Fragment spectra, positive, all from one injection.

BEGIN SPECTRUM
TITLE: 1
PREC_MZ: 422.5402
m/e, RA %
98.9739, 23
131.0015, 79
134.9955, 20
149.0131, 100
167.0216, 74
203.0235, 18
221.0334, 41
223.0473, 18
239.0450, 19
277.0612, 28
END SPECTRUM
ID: No annotation. tR 5.0 min.

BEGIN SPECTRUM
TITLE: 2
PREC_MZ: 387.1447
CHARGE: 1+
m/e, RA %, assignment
123.0434, 100, C7H7O2+
124.0486, 7, 
131.0494, 13, C9H7O+
137.0593, 12, C8H9O2+
149.0133, 6, 
149.0603, 20, C9H9O2+
159.0448, 17, C10H7O2+
177.0546, 59, C10H9O3+
178.0584, 7, 
205.0508, 55, 
206.0513, 6, 
209.0812, 6, C11H13O4+
219.0665, 8, 
299.0917, 9, C17H15O5+ (C4H8O2 lost)
END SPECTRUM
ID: The ion is C21H23O7+. tR 5.2 min.

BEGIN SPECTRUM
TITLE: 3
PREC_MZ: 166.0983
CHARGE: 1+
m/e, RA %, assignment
83.0600, 17, C4H7N2+ (C4H5NO lost)
107.0596, 11, C6H7N2+ (C2H5NO lost)
109.0777, 6, 
120.0783, 6, 
122.0783, 5, 
123.0895, 13, 
124.0860, 100, C6H10N3+ (C2H2O lost)
125.0819, 6, 
148.0881, 6, 
END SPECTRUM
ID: Ion C8H12N3O+, likely [M+H]+ of C8H11N3O; structure open. tR 10.6 min.

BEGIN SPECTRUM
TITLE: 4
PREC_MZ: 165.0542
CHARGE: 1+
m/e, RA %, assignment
77.0372, 5, 
91.0532, 15, C7H7+ (C2H2O3 lost)
95.0471, 5, 
105.0317, 4, 
108.0135, 9, 
115.0236, 5, 
117.0202, 23, 
119.0489, 22, C8H7O+ (CH2O2 lost)
123.0439, 100, C7H7O2+ (C2H2O lost)
124.0287, 9, 
124.0465, 11, 
147.0437, 15, C9H7O2+ (H2O lost)
160.9907, 4, 
165.0543, 29, precursor
END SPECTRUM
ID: The ion is C9H9O3+. tR 3.8 min.

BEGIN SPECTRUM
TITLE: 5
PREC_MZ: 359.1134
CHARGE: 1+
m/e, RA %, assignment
123.0433, 100, C7H7O2+
124.0462, 5, 
131.0495, 13, C9H7O+
137.0599, 12, C8H9O2+
149.0605, 18, C9H9O2+
159.0442, 11, C10H7O2+
163.0371, 7, 
177.0549, 35, C10H9O3+
179.0717, 5, 
181.0501, 10, C9H9O4+
205.0497, 34, C11H9O4+
206.0535, 4, 
223.0609, 6, C11H11O5+
299.0925, 9, C17H15O5+ (C2H4O2 lost)
END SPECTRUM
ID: The ion is C19H19O7+. tR 4.1 min.

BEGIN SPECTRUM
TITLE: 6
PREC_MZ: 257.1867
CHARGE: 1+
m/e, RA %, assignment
69.0674, 2, 
70.0642, 17, C4H8N+
86.0950, 10, 
98.9742, 4, 
116.0696, 4, C5H10NO2+
130.0157, 2, 
130.0644, 14, C9H8N+
131.0016, 7, 
144.1018, 100, C7H14NO2+
145.1033, 9, 
146.0970, 15, C10H12N+
149.0134, 8, 
167.0213, 5, 
END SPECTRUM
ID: Ion C13H25N2O3+, likely [M+H]+ of C13H24N2O3; structure open. Class: Carboxylic acids and derivatives. tR 3.1 min.
Candidates for C13H24N2O3 [M+H]+, with the chance of each: CCOC(=O)C1CCCN1C(=O)C(N)C(C)CC 0.08 | CCOC(=O)C1CCCN1C(=O)C(N)CC(C)C (in silico) 0.07 | not listed 0.85

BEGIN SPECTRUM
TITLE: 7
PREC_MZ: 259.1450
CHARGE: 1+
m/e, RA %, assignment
102.0544, 3, C4H8NO2+
130.0644, 8, C9H8N+
131.0023, 3, 
143.0722, 27, C10H9N+•
144.0793, 9, 
149.0118, 5, 
154.0651, 4, C11H8N+
156.0815, 2, C11H10N+
158.0966, 100, C11H12N+
159.0994, 13, 
168.0813, 15, C12H10N+ (C3H9NO2 lost)
174.0907, 2, C11H12NO+ (C4H7NO lost)
END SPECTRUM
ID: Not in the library, but it fragments like methyl (1R,3S)-1-methyl-2,3,4,9-tetrahydro-1H-pyrido[3,4-b]indole-3-carboxylate (COC(=O)C1Cc2c([nH]c3ccccc23)C(C)N1) offset by +14.0157 = +CH2. Likely C15H18N2O2, observed as [M+H]+. Reads as one more CH2 (methylated form or homolog). The scaffold is a hypothesis. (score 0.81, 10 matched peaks). tR 3.5 min.

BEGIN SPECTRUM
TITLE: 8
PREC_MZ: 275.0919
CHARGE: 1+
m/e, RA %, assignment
105.0444, 2, 
107.0481, 100, C7H7O+
108.0517, 7, 
147.0442, 5, C9H7O2+
151.0390, 4, C8H7O3+
153.0181, 13, C7H5O4+
169.0499, 12, C8H9O4+
221.0345, 3, 
END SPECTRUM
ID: The ion is C15H15O5+. Class: Linear 1,3-diarylpropanoids. tR 4.3 min.

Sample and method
Organism or sample type: Malus domestica
Mass spectrometer: maXis
Strain: Fuji
Material: apple cider
